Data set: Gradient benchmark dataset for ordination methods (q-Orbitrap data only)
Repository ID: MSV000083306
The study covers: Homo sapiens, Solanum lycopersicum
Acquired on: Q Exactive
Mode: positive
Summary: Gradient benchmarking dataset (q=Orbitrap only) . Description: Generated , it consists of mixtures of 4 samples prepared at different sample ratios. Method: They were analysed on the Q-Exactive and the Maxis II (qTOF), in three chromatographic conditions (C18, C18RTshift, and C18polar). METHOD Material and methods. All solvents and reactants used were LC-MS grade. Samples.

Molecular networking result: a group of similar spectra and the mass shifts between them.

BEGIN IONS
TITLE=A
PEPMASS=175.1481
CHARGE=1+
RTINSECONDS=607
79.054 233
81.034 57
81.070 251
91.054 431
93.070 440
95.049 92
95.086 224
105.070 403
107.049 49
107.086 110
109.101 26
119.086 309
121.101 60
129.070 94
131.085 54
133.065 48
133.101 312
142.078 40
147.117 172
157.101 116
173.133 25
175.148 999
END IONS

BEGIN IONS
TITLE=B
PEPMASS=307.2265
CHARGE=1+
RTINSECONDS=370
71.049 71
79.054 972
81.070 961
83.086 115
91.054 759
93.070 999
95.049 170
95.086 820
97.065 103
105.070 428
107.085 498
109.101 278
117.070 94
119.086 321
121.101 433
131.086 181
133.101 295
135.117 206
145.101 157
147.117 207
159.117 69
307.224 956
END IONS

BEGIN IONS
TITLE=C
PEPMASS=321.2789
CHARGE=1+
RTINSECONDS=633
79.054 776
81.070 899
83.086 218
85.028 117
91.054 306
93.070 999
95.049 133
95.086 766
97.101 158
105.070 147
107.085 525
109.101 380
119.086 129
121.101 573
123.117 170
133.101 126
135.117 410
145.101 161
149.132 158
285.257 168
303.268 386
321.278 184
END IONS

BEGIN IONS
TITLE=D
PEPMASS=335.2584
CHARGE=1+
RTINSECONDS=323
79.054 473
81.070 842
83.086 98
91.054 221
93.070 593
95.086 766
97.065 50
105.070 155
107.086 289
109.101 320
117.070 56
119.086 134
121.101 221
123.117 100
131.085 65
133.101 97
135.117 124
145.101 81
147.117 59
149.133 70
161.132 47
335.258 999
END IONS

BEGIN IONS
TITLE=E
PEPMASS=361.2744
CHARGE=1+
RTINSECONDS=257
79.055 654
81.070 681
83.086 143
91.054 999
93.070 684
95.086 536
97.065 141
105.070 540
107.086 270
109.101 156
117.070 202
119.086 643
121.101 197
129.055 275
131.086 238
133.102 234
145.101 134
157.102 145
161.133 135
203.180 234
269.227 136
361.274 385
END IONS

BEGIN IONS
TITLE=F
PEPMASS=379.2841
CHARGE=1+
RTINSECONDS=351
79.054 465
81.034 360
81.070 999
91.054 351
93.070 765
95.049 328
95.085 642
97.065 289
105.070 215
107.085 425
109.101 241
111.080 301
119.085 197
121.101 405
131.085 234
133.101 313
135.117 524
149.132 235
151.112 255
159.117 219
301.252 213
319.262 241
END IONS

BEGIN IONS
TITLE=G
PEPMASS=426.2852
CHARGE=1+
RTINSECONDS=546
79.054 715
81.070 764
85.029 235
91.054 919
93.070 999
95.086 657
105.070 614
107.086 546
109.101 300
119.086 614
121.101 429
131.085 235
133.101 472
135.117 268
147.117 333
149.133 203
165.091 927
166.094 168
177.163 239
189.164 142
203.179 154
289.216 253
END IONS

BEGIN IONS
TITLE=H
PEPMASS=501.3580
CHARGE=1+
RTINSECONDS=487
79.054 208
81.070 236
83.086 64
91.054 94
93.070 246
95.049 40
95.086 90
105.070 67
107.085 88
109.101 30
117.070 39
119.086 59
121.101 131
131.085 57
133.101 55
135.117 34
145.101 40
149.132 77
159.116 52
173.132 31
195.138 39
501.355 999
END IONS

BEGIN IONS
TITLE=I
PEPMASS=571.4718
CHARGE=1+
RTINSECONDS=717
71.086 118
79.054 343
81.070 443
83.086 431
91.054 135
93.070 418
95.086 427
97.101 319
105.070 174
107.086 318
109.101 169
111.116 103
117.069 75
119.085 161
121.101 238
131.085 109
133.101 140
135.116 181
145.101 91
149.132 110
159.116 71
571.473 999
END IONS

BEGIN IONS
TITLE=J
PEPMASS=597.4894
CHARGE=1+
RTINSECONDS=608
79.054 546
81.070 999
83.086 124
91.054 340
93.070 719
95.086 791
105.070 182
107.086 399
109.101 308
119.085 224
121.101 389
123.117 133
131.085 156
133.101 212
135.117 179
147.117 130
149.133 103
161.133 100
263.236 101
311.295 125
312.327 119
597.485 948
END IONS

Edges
D = B +C2H4 (28.032)
H = B +C12H18O2 (194.132)
E = B +C4H6 (54.048)
F = B +C4H8O (72.058)
G = B +C4H9NO3 (119.059)
B = A +C6H12O3 (132.078)
D = C +O -H2 (13.980)
J = D +C18H30O (262.231)
I = D +C16H28O (236.213)

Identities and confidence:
B: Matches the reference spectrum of Oxandrolone. Formula C19H30O3, ion [M+H]+, structure CC12COC(=O)CC1CCC1C2CCC2(C)C1CCC2(C)O. (Lipids and lipid-like molecules / Steroids and steroid derivatives)
D: The ion is C21H35O3+.
H: The ion is C31H49O5+.
E: The ion is C23H37O3+.
F: The ion is C23H39O4+.
G: The ion is C23H40NO6+.
A: The ion is C13H19+.
C: Level 3: related to FA 18:4 ethyl ester, with +CH4 (+16.0313 Da). That gives C21H36O2 ([M+H]+). Treat the relationship as a lead only.
J: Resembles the [M+H-H2O]+ spectrum of DG 36:6 (m/z 595.4721); the precursor differs by +H2. That gives C39H65O4+. Treat the relationship as a lead only.
I: The ion is C37H63O4+. Class: Glycerolipids.
